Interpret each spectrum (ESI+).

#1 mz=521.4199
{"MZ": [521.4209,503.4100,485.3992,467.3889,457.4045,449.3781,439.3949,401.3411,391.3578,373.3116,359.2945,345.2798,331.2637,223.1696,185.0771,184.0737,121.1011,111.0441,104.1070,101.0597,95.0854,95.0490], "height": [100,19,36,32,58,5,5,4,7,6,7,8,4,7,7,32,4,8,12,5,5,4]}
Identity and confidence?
Formula only (level 4): ion C32H57O5+; adduct uncertain. Elutes at 7.3 min.
Assigned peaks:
95.0490: C6H7O+
95.0854: C7H11+
101.0597: C5H9O2+
111.0441: C6H7O2+
121.1011: C9H13+
184.0737: C9H12O4+•
223.1696: C14H23O2+
331.2637: C22H35O2+
345.2798: C23H37O2+
359.2945: C24H39O2+
373.3116: C25H41O2+
391.3578: C26H47O2+
401.3411: C27H45O2+
439.3949: C31H51O+
449.3781: C32H49O+
457.4045: C31H53O2+
467.3889: C32H51O2+
485.3992: C32H53O3+
503.4100: C32H55O4+
521.4209: precursor

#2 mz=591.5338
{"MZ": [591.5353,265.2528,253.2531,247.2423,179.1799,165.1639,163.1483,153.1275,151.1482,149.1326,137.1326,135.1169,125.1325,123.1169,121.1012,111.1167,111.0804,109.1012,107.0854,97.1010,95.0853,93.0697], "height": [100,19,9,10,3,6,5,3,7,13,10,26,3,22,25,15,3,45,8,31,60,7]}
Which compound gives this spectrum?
C38H71O4+; most likely C38H72O5 as [M+H-H2O]+. No structure assigned. Confidence 0.95. Elutes at 28.5 min.
Assigned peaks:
93.0697: C7H9+
95.0853: C7H11+
97.1010: C7H13+
107.0854: C8H11+
109.1012: C8H13+
111.0804: C7H11O+
111.1167: C8H15+
121.1012: C9H13+
123.1169: C9H15+
125.1325: C9H17+
135.1169: C10H15+
137.1326: C10H17+
149.1326: C11H17+
151.1482: C11H19+
153.1275: C10H17O+
163.1483: C12H19+
165.1639: C12H21+
179.1799: C13H23+
247.2423: C18H31+
253.2531: C17H33O+
265.2528: C18H33O+
591.5353: precursor

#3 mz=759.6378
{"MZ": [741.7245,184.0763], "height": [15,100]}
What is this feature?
C43H88N2O6P+; most likely C43H87N2O6P as [M+H]+. No structure assigned. Class: Sphingolipids. Confidence 0.92. Elutes at 22.4 min.
Assigned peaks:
184.0763: C12H10NO+

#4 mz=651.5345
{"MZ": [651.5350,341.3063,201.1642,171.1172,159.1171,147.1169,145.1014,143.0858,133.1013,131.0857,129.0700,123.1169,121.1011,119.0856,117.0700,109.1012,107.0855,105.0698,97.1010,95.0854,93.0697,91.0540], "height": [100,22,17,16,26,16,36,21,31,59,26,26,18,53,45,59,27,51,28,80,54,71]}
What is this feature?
Ion formula C43H71O4+; adduct and structure open. Class: Glycerolipids. Confidence 0.97. Elutes at 16.8 min.
Assigned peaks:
91.0540: C7H7+
93.0697: C7H9+
95.0854: C7H11+
97.1010: C7H13+
105.0698: C8H9+
107.0855: C8H11+
109.1012: C8H13+
117.0700: C9H9+
119.0856: C9H11+
121.1011: C9H13+
123.1169: C9H15+
129.0700: C10H9+
131.0857: C10H11+
133.1013: C10H13+
143.0858: C11H11+
145.1014: C11H13+
147.1169: C11H15+
159.1171: C12H15+
171.1172: C13H15+
201.1642: C15H21+
341.3063: C21H41O3+
651.5350: precursor

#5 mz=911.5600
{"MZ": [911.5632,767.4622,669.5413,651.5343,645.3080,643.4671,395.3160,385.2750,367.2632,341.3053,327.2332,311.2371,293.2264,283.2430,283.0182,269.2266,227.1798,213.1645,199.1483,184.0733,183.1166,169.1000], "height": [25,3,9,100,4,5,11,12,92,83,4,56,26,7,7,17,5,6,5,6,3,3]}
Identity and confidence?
C49H84O13P+; most likely C49H83O13P as [M+H]+. No structure assigned. Class: Glycerophospholipids. Confidence 0.93. Elutes at 16.8 min.
Assigned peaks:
199.1483: C15H19+
213.1645: C16H21+
227.1798: C17H23+
269.2266: C20H29+
283.2430: C21H31+
293.2264: C22H29+
311.2371: C22H31O+
341.3053: C21H41O3+
367.2632: C25H35O2+
385.2750: C25H37O3+
395.3160: C24H43O4+
643.4671: C36H68O7P+
911.5632: precursor

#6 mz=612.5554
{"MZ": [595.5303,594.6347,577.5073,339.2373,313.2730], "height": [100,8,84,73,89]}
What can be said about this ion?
Ion formula C37H74NO5+; adduct and structure open. Confidence 0.97. Elutes at 23.3 min.
Assigned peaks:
313.2730: C19H37O3+
595.5303: C37H71O5+

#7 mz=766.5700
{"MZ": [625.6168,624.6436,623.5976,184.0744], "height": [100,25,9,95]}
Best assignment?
ether phosphatidylcholine; PC O-36:5; C44H80NO7P; [M+H]+. Elutes at 18.9 min.
Assigned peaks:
623.5976: C40H79O4+
625.6168: C43H79NO+•

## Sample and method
Organism: Homo sapiens
Instrument: LTQ Velos ETD
Sample: clinical group: undiagnosed disease network participant (proband or relative); method: LC-MS/MS lipidomics positive mode; material: blood plasma
Data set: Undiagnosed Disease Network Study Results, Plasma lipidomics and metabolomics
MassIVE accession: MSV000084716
